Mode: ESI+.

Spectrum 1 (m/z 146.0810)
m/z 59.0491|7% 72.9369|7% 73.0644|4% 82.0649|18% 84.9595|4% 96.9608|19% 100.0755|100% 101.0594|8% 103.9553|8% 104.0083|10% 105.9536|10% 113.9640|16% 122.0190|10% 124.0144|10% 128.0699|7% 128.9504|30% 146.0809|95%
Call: Peaks explained: 128.0699 C6H10NO2+, 101.0594 C5H9O2+, 100.0755 C5H10NO+, 82.0649 C5H8N+, 59.0491 C3H7O+. Likely formula C6H11NO3 ([M+H]+, ion C6H12NO3+). Likely class: Carboxylic acids and derivatives. Observed at 4.0 min.

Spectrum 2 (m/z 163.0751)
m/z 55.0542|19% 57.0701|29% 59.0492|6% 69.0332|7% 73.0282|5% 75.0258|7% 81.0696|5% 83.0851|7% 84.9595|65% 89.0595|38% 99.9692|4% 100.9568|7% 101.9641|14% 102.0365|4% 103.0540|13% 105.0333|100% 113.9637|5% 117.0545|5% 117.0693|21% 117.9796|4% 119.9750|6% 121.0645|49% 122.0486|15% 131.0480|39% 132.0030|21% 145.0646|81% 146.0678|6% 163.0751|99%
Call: Fragment formulas: 145.0646 C10H9O+, 121.0645 C8H9O+, 105.0333 C7H5O+. Ion formula C10H11O2+; adduct and structure open. Possibly formed in the source. Observed at 3.9 min.

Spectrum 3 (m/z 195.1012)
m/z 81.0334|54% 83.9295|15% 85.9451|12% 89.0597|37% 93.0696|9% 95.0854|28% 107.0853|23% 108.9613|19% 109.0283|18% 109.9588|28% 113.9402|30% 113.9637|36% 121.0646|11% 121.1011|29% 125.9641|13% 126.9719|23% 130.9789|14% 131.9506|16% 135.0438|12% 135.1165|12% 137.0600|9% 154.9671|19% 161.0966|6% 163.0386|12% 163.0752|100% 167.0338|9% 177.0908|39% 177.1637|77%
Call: Fragment formulas: 163.0752 C10H11O2+, 81.0334 C5H5O+. Likely formula C11H14O3 ([M+H]+, ion C11H15O3+). Observed at 3.8 min.

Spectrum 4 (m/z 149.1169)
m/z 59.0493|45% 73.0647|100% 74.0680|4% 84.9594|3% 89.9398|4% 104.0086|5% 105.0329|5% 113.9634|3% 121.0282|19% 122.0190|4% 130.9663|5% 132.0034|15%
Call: Peaks explained: 73.0647 C4H9O+, 59.0493 C3H7O+. Likely formula C7H16O3 ([M+H]+, ion C7H17O3+). Observed at 3.8 min.

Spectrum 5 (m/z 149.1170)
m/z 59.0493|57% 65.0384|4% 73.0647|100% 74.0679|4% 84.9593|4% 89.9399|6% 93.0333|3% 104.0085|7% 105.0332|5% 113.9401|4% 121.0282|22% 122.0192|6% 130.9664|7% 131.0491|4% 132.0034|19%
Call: Fragment formulas: 73.0647 C4H9O+, 59.0493 C3H7O+. Likely formula C7H16O3 ([M+H]+, ion C7H17O3+). Likely class: Organooxygen compounds. Observed at 4.0 min.

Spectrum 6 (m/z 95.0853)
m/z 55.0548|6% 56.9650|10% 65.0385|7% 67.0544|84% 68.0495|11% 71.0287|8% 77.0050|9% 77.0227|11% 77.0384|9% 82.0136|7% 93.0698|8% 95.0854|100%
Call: Ion formula C7H11+; adduct and structure open. Possibly formed in the source. Observed at 4.0 min.

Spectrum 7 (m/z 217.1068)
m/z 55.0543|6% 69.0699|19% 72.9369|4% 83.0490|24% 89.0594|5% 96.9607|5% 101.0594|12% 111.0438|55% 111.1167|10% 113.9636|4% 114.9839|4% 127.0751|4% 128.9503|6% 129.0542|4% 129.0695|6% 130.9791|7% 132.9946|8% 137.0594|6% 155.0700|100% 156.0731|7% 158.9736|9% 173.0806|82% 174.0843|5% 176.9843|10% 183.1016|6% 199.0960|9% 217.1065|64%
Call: Assigned ions: 173.0806 C8H13O4+, 155.0700 C8H11O3+. Ion formula C10H17O5+; adduct and structure open. Observed at 3.7 min.

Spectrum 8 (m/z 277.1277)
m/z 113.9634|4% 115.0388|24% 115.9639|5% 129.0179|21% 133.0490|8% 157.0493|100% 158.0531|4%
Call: Fragment formulas: 157.0493 C7H9O4+, 133.0490 C5H9O4+, 129.0179 C5H5O4+, 115.0388 C5H7O3+. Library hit: Triethyl citrate; C12H20O7; [M+H]+; CCOC(=O)CC(O)(CC(=O)OCC)C(=O)OCC. Isomers are not excluded. Observed at 3.9 min.

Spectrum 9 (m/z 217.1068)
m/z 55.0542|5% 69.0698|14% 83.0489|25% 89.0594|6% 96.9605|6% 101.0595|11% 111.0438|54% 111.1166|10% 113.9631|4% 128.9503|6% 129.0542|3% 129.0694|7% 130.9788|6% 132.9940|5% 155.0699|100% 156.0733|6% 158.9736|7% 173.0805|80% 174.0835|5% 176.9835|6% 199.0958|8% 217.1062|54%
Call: Fragments: 173.0805 C8H13O4+, 155.0699 C8H11O3+. Ion formula C10H17O5+; adduct and structure open. Observed at 3.9 min.

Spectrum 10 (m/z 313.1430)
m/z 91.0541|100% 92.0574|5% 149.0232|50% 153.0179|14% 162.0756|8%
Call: Peaks explained: 149.0232 C8H5O3+, 91.0541 C7H7+. [M+H]+ of C19H20O4: Benzyl butyl phthalate, CCCCOC(=O)c1ccccc1C(=O)OCc1ccccc1, or an isomer much like it. Likely class: Benzene and substituted derivatives. Observed at 3.9 min.
Ranked candidates for C19H20O4 [M+H]+: 42% Benzyl butyl phthalate, CCCCOC(=O)c1ccccc1C(=O)OCc1ccccc1; 58% none of these

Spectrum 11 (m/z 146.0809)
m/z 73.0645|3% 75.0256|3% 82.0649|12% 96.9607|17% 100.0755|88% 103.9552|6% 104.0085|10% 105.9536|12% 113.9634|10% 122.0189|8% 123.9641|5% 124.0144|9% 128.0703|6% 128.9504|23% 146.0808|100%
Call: Fragment formulas: 128.0703 C6H10NO2+, 100.0755 C5H10NO+, 82.0649 C5H8N+. Likely formula C6H11NO3 ([M+H]+, ion C6H12NO3+). Likely class: Carboxylic acids and derivatives. Observed at 3.8 min.

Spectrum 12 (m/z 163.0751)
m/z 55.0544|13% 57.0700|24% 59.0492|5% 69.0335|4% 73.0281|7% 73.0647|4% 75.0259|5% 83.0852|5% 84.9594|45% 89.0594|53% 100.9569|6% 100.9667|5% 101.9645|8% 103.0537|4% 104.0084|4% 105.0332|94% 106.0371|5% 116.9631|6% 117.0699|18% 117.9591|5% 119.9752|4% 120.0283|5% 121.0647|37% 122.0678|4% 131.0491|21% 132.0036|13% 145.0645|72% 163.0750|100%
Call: Fragments: 145.0645 C10H9O+, 121.0647 C8H9O+, 105.0332 C7H5O+. Ion formula C10H11O2+; adduct and structure open. Possibly formed in the source. Observed at 3.7 min.

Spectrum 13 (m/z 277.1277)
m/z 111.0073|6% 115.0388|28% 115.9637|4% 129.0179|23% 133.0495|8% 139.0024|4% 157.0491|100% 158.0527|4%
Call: Fragments: 157.0491 C7H9O4+, 133.0495 C5H9O4+, 129.0179 C5H5O4+, 115.0388 C5H7O3+, 111.0073 C5H3O3+. Putatively Triethyl citrate (C12H20O7, [M+H]+): CCOC(=O)CC(O)(CC(=O)OCC)C(=O)OCC No standard was run, so an isomer is possible. Observed at 3.7 min.

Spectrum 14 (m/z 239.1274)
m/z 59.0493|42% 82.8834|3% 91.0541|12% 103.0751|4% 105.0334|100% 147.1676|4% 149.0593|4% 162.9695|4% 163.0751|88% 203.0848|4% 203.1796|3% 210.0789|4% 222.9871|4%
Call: Fragment formulas: 163.0751 C10H11O2+, 105.0334 C7H5O+. Likely formula C13H18O4 ([M+H]+, ion C13H19O4+). Observed at 4.0 min.
Ranked candidates for C13H18O4 [M+H]+: 14% 2-[2-(2-methoxyethoxy)ethoxy]-1-phenylethanone, COCCOCCOCC(=O)c1ccccc1; 9% 1-(2-hydroxypropoxy)propan-2-yl benzoate, CC(O)COCC(C)OC(=O)c1ccccc1; 77% none of these

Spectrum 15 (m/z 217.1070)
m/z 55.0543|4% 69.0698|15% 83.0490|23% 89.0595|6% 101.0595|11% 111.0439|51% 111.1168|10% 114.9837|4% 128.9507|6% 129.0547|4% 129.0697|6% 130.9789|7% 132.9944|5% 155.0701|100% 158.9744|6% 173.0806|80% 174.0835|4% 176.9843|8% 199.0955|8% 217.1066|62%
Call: Main product ions: 173.0806 C8H13O4+, 155.0701 C8H11O3+, 111.0439 C6H7O2+, 101.0595 C5H9O2+, 83.0490 C5H7O+, 69.0698 C5H9+. Ion formula C10H17O5+; adduct and structure open. Observed at 4.1 min.

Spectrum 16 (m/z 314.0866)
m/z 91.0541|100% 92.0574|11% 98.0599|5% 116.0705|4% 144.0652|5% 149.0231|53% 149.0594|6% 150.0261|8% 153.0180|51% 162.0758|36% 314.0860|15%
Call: Peaks explained: 153.0180 C7H5O4+, 149.0231 C8H5O3+, 91.0541 C7H7+. Tentative composition C13H16NO8+. Observed at 4.0 min.

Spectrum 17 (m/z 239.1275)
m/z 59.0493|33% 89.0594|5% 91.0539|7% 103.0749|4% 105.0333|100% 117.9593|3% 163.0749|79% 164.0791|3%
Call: Main product ions: 163.0749 C10H11O2+, 105.0333 C7H5O+, 91.0539 C7H7+, 59.0493 C3H7O+. Likely formula C13H18O4 ([M+H]+, ion C13H19O4+). Observed at 3.7 min.
Ranked candidates for C13H18O4 [M+H]+: 14% 2-[2-(2-methoxyethoxy)ethoxy]-1-phenylethanone, COCCOCCOCC(=O)c1ccccc1; 9% 1-(2-hydroxypropoxy)propan-2-yl benzoate, CC(O)COCC(C)OC(=O)c1ccccc1; 77% none of these

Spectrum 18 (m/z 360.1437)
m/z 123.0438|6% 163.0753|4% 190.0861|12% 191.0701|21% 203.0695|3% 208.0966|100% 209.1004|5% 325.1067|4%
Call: Ion formula C19H22NO6+; adduct and structure open. Likely class: Flavonoids. Observed at 3.9 min.

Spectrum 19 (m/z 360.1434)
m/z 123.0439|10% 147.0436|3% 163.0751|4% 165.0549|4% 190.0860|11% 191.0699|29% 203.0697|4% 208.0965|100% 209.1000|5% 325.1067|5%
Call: Peaks explained: 208.0965 C11H14NO3+, 191.0699 C11H11O3+. Ion formula C19H22NO6+; adduct and structure open. Observed at 3.7 min.

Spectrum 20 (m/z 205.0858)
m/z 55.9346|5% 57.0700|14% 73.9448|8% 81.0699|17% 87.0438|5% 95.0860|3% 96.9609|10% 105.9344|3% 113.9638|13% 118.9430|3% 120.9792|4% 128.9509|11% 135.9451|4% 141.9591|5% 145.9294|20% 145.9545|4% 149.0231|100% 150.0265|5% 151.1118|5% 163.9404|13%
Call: Fragments: 149.0231 C8H5O3+, 81.0699 C6H9+. Ion formula C12H13O3+; adduct and structure open. Observed at 4.0 min.
Ranked candidates for C12H14O4 [M+H-H2O]+: 25% Monobutyl phthalate, CCCCOC(=O)c1ccccc1C(=O)O; 75% none of these

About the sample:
Listed for the study as a whole: Aspergillaceae sp., Meruliaceae sp.
Mass spectrometer: Q Exactive Plus
Material: unwetted wood shavings
Extract: 50/50 methanol/water
Study: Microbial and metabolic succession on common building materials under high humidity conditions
Tags: metabolomics, built environment, wood
Repository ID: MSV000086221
